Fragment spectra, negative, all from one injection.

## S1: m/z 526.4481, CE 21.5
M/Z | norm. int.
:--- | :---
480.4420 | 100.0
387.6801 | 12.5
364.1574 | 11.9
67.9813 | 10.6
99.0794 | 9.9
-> Ion formula C31H60NO5-; adduct and structure open. Estimated probability 0.94. Retention 11.1 min.
Assigned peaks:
- 480.4420 C30H58NO3- loss of CH2O2

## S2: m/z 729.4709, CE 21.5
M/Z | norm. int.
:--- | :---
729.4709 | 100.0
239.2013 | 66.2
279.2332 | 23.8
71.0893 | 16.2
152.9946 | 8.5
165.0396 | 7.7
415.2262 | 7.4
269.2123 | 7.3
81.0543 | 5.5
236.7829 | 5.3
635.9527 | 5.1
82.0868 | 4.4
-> Level 3: PG 15:1_18:2 | C39H71O10P | [M-H]-. Retention 11.2 min.
Assigned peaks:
- 729.4709 C39H70O10P- (precursor)
- 415.2262 C21H36O6P-
- 279.2332 C18H31O2-
- 269.2123 C16H29O3-
- 239.2013 C15H27O2-
- 165.0396 C5H9O6-

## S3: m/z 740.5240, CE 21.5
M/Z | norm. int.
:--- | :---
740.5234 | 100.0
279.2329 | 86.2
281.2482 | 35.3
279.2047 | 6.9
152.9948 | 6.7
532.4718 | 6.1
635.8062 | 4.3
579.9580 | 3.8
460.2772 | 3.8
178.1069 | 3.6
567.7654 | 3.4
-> Ion C41H75NO8P-, likely [M-H]- of C41H76NO8P; structure open. Estimated probability 0.97. Retention 11.6 min.
Assigned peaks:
- 740.5234 C41H75NO8P- (precursor)
- 532.4718 C34H62NO3-
- 281.2482 C18H33O2-
- 279.2329 C18H31O2-
- 152.9948 C3H6O5P-

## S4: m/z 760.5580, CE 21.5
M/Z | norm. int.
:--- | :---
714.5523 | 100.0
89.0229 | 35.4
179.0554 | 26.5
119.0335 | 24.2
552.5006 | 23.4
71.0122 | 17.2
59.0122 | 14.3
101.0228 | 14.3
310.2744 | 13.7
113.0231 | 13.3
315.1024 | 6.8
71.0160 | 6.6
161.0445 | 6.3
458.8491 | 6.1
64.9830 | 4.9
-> Ion formula C41H78NO11-; adduct and structure open. Estimated probability 0.97. Retention 11.7 min.
Assigned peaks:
- 714.5523 C40H76NO9- loss of CH2O2
- 552.5006 C34H66NO4-
- 310.2744 C19H36NO2-
- 179.0554 C6H11O6-
- 161.0445 C6H9O5-

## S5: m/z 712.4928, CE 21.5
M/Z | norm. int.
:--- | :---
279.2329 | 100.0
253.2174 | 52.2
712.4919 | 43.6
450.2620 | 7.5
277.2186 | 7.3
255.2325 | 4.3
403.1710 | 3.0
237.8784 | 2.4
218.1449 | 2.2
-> Ion C39H71NO8P-, likely [M-H]- of C39H72NO8P; structure open. Likely class: Glycerophospholipids. Estimated probability 0.99. Retention 12.7 min.
Assigned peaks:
- 712.4919 C39H71NO8P- (precursor)
- 450.2620 C21H41NO7P-
- 279.2329 C18H31O2-
- 255.2325 C16H31O2-
- 253.2174 C16H29O2-

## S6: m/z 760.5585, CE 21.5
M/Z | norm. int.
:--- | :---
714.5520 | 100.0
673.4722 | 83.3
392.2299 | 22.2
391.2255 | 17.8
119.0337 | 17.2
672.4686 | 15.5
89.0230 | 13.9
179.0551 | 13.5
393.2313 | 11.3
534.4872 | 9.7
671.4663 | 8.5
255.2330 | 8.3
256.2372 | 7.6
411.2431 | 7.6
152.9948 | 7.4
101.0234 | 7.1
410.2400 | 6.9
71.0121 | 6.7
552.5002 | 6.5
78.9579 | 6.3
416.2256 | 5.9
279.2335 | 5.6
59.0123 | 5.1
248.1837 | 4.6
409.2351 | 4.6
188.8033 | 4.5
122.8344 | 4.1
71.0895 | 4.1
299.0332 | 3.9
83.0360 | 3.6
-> Ion formula C41H78NO11-; adduct and structure open. Estimated probability 0.97. Retention 12.8 min.
Assigned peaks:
- 714.5520 C40H76NO9- loss of CH2O2
- 672.4686 C36H66NO10- loss of C5H12O
- 552.5002 C34H66NO4-
- 410.2400 C18H36NO9-
- 393.2313 C25H31NO3-•
- 392.2299 C18H34NO8-
- 279.2335 C18H31O2-
- 255.2330 C16H31O2-
- 179.0551 C6H11O6-
- 101.0234 C4H5O3-

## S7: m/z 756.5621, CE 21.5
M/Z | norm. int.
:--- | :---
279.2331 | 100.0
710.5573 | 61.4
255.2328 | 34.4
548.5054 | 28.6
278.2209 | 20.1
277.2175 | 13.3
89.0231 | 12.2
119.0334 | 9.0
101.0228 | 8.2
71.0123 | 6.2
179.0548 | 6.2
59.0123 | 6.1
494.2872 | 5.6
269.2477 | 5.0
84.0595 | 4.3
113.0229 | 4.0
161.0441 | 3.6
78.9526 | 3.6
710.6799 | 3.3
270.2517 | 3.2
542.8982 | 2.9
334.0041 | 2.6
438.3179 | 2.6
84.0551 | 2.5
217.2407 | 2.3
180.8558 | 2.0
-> Ion formula C42H78NO10-; adduct and structure open. Estimated probability 0.98. Retention 13.4 min.
Assigned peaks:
- 710.5573 C41H76NO8- loss of CH2O2
- 548.5054 C35H66NO3-
- 279.2331 C18H31O2-
- 277.2175 C18H29O2-
- 269.2477 C17H33O2-
- 255.2328 C16H31O2-

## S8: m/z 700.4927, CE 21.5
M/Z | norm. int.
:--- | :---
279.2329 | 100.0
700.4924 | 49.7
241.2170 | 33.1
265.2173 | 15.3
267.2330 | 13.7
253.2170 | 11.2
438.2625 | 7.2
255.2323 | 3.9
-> phosphatidylethanolamine; PE 33:2; C38H72NO8P; [M-H]-. Retention 13.5 min.
Assigned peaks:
- 700.4924 C38H71NO8P- (precursor)
- 438.2625 C20H41NO7P-
- 279.2329 C18H31O2-
- 267.2330 C17H31O2-
- 265.2173 C17H29O2-
- 253.2170 C16H29O2-
- 241.2170 C15H29O2-

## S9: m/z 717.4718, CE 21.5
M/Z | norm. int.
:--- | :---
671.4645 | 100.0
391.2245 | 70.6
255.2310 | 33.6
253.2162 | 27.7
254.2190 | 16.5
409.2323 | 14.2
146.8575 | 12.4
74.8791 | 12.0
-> Ion formula C38H70O10P-; adduct and structure open. Estimated probability 1.00. Retention 14.3 min.
Assigned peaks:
- 671.4645 C37H68O8P- loss of CH2O2
- 391.2245 C19H36O6P-
- 253.2162 C16H29O2-

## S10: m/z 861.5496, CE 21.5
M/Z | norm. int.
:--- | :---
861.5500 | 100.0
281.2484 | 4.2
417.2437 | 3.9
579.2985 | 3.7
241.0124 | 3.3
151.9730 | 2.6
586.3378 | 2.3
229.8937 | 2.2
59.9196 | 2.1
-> Head-group and chain ions give phosphatidylinositol: PI 18:1_18:1, C45H83O13P, [M-H]-. Retention 14.3 min.
Assigned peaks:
- 861.5500 C45H82O13P- (precursor)
- 417.2437 C28H33O3-
- 281.2484 C18H33O2-
- 241.0124 C6H10O8P-

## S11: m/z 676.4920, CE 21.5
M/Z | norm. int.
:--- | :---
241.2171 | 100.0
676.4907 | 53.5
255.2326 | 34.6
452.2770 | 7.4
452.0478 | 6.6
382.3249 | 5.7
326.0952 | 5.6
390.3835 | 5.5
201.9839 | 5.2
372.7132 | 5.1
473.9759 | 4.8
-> Ion formula C36H71NO8P-; adduct and structure open. Estimated probability 1.00. Retention 14.4 min.
Assigned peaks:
- 676.4907 C36H71NO8P- (precursor)
- 452.2770 C21H43NO7P-
- 255.2326 C16H31O2-
- 241.2171 C15H29O2-

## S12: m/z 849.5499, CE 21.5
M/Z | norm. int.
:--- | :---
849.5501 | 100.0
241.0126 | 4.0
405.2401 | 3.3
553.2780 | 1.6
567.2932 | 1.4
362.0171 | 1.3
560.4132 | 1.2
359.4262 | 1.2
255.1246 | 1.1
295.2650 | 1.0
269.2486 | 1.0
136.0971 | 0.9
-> Ion C44H82O13P-, likely [M-H]- of C44H83O13P; structure open. Likely class: Glycerophospholipids. Estimated probability 0.94. Retention 15.0 min.
Assigned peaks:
- 849.5501 C44H82O13P- (precursor)
- 567.2932 C26H48O11P-
- 553.2780 C25H46O11P-
- 405.2401 C20H38O6P-
- 295.2650 C19H35O2-
- 269.2486 C17H33O2-
- 255.1246 C13H19O5-
- 241.0126 C6H10O8P-

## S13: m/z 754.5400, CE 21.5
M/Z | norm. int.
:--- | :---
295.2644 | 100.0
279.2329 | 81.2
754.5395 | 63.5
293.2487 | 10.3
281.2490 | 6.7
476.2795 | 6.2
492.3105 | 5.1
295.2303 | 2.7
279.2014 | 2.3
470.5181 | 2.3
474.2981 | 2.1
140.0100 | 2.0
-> Ion C42H77NO8P-, likely [M-H]- of C42H78NO8P; structure open. Estimated probability 1.00. Retention 15.4 min.
Assigned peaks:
- 754.5395 C42H77NO8P- (precursor)
- 492.3105 C24H47NO7P-
- 295.2644 C19H35O2-
- 293.2487 C19H33O2-
- 281.2490 C18H33O2-
- 279.2329 C18H31O2-

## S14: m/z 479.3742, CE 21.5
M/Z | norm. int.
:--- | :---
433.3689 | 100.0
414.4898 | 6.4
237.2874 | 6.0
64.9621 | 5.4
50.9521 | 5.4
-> Ion formula C29H51O5-; adduct and structure open. Estimated probability 0.95. Retention 15.8 min.
Assigned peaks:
- 433.3689 C28H49O3- loss of CH2O2

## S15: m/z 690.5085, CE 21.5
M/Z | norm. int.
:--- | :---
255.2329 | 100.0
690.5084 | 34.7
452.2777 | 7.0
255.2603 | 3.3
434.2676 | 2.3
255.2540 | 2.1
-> Ion formula C37H73NO8P-; adduct and structure open. Likely class: Glycerophospholipids. Estimated probability 1.00. Retention 15.9 min.
Assigned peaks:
- 690.5084 C37H73NO8P- (precursor)
- 452.2777 C21H43NO7P-
- 255.2329 C16H31O2-

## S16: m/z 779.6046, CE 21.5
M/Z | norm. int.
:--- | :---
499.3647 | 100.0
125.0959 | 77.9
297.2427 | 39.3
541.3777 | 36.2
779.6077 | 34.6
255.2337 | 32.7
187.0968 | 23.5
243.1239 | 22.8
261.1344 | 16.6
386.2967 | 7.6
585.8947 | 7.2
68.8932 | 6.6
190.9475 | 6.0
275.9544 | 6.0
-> Ion C46H83O9-, likely [M-H]- of C46H84O9; structure open. Estimated probability 0.97. Retention 16.6 min.
Assigned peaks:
- 779.6077 C46H83O9- (precursor)
- 499.3647 C28H51O7-
- 297.2427 C18H33O3-
- 261.1344 C12H21O6-
- 255.2337 C16H31O2-
- 243.1239 C12H19O5-
- 187.0968 C9H15O4-

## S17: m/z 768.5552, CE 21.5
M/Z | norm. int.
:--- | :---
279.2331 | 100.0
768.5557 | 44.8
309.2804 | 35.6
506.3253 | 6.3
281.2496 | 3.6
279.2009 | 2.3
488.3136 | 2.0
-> Ion C43H79NO8P-, likely [M-H]- of C43H80NO8P; structure open. Estimated probability 1.00. Retention 16.8 min.
Assigned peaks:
- 768.5557 C43H79NO8P- (precursor)
- 506.3253 C25H49NO7P-
- 309.2804 C20H37O2-
- 279.2331 C18H31O2-

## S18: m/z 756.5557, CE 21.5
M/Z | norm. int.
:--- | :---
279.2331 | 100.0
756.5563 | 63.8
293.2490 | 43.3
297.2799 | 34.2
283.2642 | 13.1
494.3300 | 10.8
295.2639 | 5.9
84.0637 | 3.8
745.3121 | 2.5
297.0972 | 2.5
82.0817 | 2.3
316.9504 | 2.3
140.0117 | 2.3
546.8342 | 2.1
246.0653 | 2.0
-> Lipid: PE 37:2 (C42H80NO8P, [M-H]-). Retention 17.6 min.
Assigned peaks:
- 756.5563 C42H79NO8P- (precursor)
- 297.2799 C19H37O2-
- 295.2639 C19H35O2-
- 293.2490 C19H33O2-
- 283.2642 C18H35O2-
- 279.2331 C18H31O2-

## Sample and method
Organism: Solanum lycopersicum
Mass spectrometer: Thermo Q Exactive Plus Orbitrap
Treatment: hypoxia (48 h waterlogging)
Strain: Moneymaker
Material: roots
Method: C30 reversed phase, negative mode
Extract: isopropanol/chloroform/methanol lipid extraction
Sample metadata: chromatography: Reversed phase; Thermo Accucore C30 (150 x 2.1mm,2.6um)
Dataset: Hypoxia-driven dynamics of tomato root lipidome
